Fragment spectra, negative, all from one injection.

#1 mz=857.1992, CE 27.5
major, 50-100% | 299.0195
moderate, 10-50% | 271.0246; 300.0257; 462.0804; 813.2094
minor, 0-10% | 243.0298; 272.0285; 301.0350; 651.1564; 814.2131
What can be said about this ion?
Likely formula C36H42O24 ([M-H]-, ion C36H41O24-). Class: Flavonoids.
Fragment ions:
  243.0298 = C13H7O5-
  301.0350 = C15H9O7-
  462.0804 = C21H18O12-•
  651.1564 = C29H31O17-
  813.2094 = C35H41O22-

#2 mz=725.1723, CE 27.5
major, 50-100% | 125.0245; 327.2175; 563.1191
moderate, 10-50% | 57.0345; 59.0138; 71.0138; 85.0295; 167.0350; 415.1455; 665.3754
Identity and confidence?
Tentative composition C35H33O17-.
Fragment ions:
  57.0345 = C3H5O-
  59.0138 = C2H3O2-
  71.0138 = C3H3O2-
  85.0295 = C4H5O2-
  125.0245 = C6H5O3-
  167.0350 = C8H7O4-
  563.1191 = C29H23O12-

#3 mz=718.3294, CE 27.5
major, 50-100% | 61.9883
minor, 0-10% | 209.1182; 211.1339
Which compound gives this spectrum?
Precursor ion composition C33H52NO16-; no structure assigned.

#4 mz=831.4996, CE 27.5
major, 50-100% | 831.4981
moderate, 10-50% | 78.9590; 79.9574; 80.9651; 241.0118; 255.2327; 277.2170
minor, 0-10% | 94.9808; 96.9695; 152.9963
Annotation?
[M-H]- of PI 16:0_18:3, C43H77O13P (rule-based lipid annotation). Chain lengths come from the fragments; sn-positions and double-bond positions are open.
Fragment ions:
  78.9590 = O3P-
  96.9695 = H2O4P-
  152.9963 = C3H6O5P-
  241.0118 = C6H10O8P-
  255.2327 = C16H31O2-
  277.2170 = C18H29O2-
  831.4981 = precursor

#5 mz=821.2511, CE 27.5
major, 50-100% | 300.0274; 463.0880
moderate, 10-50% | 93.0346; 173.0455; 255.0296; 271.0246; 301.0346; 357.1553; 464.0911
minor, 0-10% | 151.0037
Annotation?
Composition C38H45O20-; not identified further. Class: Flavonoids.
Fragment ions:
  93.0346 = C6H5O-
  173.0455 = C7H9O5-
  300.0274 = C15H8O7-•
  357.1553 = C17H25O8-
  463.0880 = C21H19O12-

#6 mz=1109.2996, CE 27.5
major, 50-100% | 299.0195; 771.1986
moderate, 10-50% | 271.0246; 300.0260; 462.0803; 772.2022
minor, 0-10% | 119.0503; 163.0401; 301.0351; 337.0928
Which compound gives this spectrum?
Likely formula C49H58O29 ([M-H]-, ion C49H57O29-). Class: Flavonoids.
Fragment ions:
  119.0503 = C8H7O-
  163.0401 = C9H7O3-
  301.0351 = C15H9O7-
  337.0928 = C16H17O8-
  462.0803 = C21H18O12-•
  771.1986 = C33H39O21-

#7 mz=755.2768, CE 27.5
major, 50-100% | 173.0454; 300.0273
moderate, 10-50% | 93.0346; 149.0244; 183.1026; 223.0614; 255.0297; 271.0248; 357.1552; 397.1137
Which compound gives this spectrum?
Tentative composition C35H47O18-.
Fragment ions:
  93.0346 = C6H5O-
  149.0244 = C8H5O3-
  173.0454 = C7H9O5-
  183.1026 = C10H15O3-
  223.0614 = C11H11O5-
  300.0273 = C15H8O7-•
  357.1552 = C17H25O8-
  397.1137 = C18H21O10-

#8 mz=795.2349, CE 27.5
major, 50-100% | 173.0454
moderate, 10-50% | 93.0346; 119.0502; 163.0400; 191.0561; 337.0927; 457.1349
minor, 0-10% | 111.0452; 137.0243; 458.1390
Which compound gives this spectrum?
Composition C36H43O20-; not identified further.
Fragment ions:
  93.0346 = C6H5O-
  111.0452 = C6H7O2-
  119.0502 = C8H7O-
  137.0243 = C7H5O3-
  163.0400 = C9H7O3-
  173.0454 = C7H9O5-
  191.0561 = C7H11O6-
  337.0927 = C16H17O8-
  457.1349 = C20H25O12-

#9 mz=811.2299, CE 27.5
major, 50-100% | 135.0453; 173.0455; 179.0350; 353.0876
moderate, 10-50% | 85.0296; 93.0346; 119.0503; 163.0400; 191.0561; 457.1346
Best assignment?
Composition C36H43O21-; not identified further.
Fragment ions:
  85.0296 = C4H5O2-
  93.0346 = C6H5O-
  119.0503 = C8H7O-
  135.0453 = C8H7O2-
  163.0400 = C9H7O3-
  173.0455 = C7H9O5-
  179.0350 = C9H7O4-
  191.0561 = C7H11O6-
  353.0876 = C16H17O9-
  457.1346 = C20H25O12-

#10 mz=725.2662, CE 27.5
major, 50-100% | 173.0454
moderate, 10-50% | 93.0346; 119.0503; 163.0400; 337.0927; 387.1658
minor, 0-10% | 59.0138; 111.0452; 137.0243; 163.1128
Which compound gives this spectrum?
Formula C34H46O17 ([M-H]-), rings plus double bonds: 12. No structure assigned.
Fragment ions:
  59.0138 = C2H3O2-
  93.0346 = C6H5O-
  111.0452 = C6H7O2-
  119.0503 = C8H7O-
  137.0243 = C7H5O3-
  163.0400 = C9H7O3-
  163.1128 = C11H15O-
  173.0454 = C7H9O5-
  337.0927 = C16H17O8-
  387.1658 = C18H27O9-

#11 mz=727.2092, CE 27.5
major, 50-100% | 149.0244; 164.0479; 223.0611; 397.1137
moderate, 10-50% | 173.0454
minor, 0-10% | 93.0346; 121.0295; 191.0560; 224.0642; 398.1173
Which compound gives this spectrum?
Tentative composition C32H39O19-.
Fragment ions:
  93.0346 = C6H5O-
  121.0295 = C7H5O2-
  149.0244 = C8H5O3-
  164.0479 = C9H8O3-•
  173.0454 = C7H9O5-
  191.0560 = C7H11O6-
  223.0611 = C11H11O5-
  397.1137 = C18H21O10-

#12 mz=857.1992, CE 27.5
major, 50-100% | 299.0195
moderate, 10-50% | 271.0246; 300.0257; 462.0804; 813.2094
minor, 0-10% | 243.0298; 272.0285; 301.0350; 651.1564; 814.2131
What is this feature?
Likely formula C36H42O24 ([M-H]-, ion C36H41O24-). Class: Flavonoids.
Fragment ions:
  243.0298 = C13H7O5-
  301.0350 = C15H9O7-
  462.0804 = C21H18O12-•
  651.1564 = C29H31O17-
  813.2094 = C35H41O22-

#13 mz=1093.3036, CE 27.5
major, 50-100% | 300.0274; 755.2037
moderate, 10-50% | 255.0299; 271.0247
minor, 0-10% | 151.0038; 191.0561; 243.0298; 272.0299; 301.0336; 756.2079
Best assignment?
Likely formula C49H58O28 ([M-H]-, ion C49H57O28-). Class: Flavonoids.
Fragment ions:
  191.0561 = C7H11O6-
  243.0298 = C13H7O5-
  300.0274 = C15H8O7-•
  755.2037 = C33H39O20-

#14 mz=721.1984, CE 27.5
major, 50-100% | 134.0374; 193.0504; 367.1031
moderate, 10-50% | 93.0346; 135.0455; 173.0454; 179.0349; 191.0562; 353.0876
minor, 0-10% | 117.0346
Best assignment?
Composition C33H37O18-; not identified further. Class: Organooxygen compounds.
Fragment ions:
  93.0346 = C6H5O-
  117.0346 = C8H5O-
  134.0374 = C8H6O2-•
  135.0455 = C8H7O2-
  173.0454 = C7H9O5-
  179.0349 = C9H7O4-
  191.0562 = C7H11O6-
  193.0504 = C10H9O4-
  353.0876 = C16H17O9-
  367.1031 = C17H19O9-

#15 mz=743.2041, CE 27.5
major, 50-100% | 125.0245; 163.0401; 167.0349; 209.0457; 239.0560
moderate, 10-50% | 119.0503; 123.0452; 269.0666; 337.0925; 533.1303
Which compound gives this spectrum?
Likely formula C32H40O20 ([M-H]-, ion C32H39O20-).
Fragment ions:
  119.0503 = C8H7O-
  123.0452 = C7H7O2-
  125.0245 = C6H5O3-
  163.0401 = C9H7O3-
  167.0349 = C8H7O4-
  209.0457 = C10H9O5-
  239.0560 = C11H11O6-
  269.0666 = C12H13O7-
  337.0925 = C16H17O8-
  533.1303 = C25H25O13-

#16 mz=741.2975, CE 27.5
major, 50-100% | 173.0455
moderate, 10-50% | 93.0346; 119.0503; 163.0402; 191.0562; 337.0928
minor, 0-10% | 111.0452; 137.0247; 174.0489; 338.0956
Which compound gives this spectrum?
Ion C35H49O17-; neutral C35H50O17, RDBE 11; structure open.
Fragment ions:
  93.0346 = C6H5O-
  119.0503 = C8H7O-
  163.0402 = C9H7O3-
  173.0455 = C7H9O5-
  191.0562 = C7H11O6-
  337.0928 = C16H17O8-

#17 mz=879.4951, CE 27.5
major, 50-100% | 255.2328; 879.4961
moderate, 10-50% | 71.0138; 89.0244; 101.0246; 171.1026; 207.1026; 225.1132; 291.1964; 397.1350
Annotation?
Likely formula C43H76O18 ([M-H]-, ion C43H75O18-).
Fragment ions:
  71.0138 = C3H3O2-
  89.0244 = C3H5O3-
  101.0246 = C4H5O3-
  171.1026 = C9H15O3-
  207.1026 = C12H15O3-
  225.1132 = C12H17O4-
  255.2328 = C16H31O2-
  291.1964 = C18H27O3-
  397.1350 = C15H25O12-
  879.4961 = precursor

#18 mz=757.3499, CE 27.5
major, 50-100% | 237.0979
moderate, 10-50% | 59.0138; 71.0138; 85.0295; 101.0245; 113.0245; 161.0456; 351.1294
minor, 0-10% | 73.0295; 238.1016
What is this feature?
Formula only (level 4): ion C33H57O19-; adduct uncertain.
Fragment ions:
  59.0138 = C2H3O2-
  71.0138 = C3H3O2-
  73.0295 = C3H5O2-
  85.0295 = C4H5O2-
  101.0245 = C4H5O3-
  113.0245 = C5H5O3-
  161.0456 = C6H9O5-
  237.0979 = C9H17O7-
  351.1294 = C14H23O10-

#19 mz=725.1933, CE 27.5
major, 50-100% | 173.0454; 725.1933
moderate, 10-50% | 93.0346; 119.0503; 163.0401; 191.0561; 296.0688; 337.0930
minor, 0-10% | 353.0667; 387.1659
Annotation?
Composition C32H37O19-; not identified further.
Fragment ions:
  93.0346 = C6H5O-
  119.0503 = C8H7O-
  163.0401 = C9H7O3-
  173.0454 = C7H9O5-
  191.0561 = C7H11O6-
  296.0688 = C17H12O5-•
  337.0930 = C16H17O8-
  353.0667 = C19H13O7-
  387.1659 = C18H27O9-
  725.1933 = precursor

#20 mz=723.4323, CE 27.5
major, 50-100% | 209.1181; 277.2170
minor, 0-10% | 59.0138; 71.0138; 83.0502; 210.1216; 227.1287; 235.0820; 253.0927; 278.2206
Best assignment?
The ion is best explained as C39H63O12-.
Fragment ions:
  209.1181 = C12H17O3-
  227.1287 = C12H19O4-
  235.0820 = C9H15O7-
  253.0927 = C9H17O8-
  277.2170 = C18H29O2-

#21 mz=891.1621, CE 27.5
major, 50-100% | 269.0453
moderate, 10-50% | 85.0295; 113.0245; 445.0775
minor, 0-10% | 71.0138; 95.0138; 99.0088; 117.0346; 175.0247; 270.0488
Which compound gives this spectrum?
Composition C42H35O22-; not identified further. Class: Flavonoids.
Fragment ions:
  71.0138 = C3H3O2-
  85.0295 = C4H5O2-
  113.0245 = C5H5O3-
  175.0247 = C6H7O6-
  269.0453 = C15H9O5-
  445.0775 = C21H17O11-
Structure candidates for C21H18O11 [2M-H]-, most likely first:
  apigenin-7-O-glucuronide, O=C(O)C1OC(Oc2cc(O)c3c(=O)cc(-c4ccc(O)cc4)oc3c2)C(O)C(O)C1O: 0.30
  not listed: 0.70

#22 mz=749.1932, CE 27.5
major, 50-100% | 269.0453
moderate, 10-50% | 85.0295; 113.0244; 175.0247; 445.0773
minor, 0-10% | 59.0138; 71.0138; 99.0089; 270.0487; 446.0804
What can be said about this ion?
Likely formula C34H38O19 ([M-H]-, ion C34H37O19-).
Fragment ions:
  59.0138 = C2H3O2-
  71.0138 = C3H3O2-
  85.0295 = C4H5O2-
  99.0089 = C4H3O3-
  113.0244 = C5H5O3-
  175.0247 = C6H7O6-
  269.0453 = C15H9O5-
  445.0773 = C21H17O11-

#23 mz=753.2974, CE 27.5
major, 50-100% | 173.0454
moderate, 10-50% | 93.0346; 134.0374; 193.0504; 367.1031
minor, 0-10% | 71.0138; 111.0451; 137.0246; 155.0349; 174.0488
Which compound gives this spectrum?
Tentative composition C36H49O17-.
Fragment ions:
  93.0346 = C6H5O-
  111.0451 = C6H7O2-
  134.0374 = C8H6O2-•
  137.0246 = C7H5O3-
  155.0349 = C7H7O4-
  173.0454 = C7H9O5-
  193.0504 = C10H9O4-
  367.1031 = C17H19O9-

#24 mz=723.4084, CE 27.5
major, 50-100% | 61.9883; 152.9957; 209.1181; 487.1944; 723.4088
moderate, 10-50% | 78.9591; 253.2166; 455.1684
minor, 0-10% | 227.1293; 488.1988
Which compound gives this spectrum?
Composition C35H64O13P-; not identified further. Class: Glycerophospholipids.
Fragment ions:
  78.9591 = O3P-
  152.9957 = C3H6O5P-
  209.1181 = C12H17O3-
  227.1293 = C12H19O4-
  455.1684 = C18H32O11P-
  487.1944 = C19H36O12P-
  723.4088 = precursor

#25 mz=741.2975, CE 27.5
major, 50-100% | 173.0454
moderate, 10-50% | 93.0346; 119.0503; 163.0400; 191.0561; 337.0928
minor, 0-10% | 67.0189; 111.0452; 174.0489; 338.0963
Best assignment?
Level 4: C35H50O17 | [M-H]-.
Fragment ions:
  93.0346 = C6H5O-
  111.0452 = C6H7O2-
  119.0503 = C8H7O-
  163.0400 = C9H7O3-
  173.0454 = C7H9O5-
  191.0561 = C7H11O6-
  337.0928 = C16H17O8-

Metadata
Study organism: Biancaea decapetala
Acquired on: Q Exactive
Project: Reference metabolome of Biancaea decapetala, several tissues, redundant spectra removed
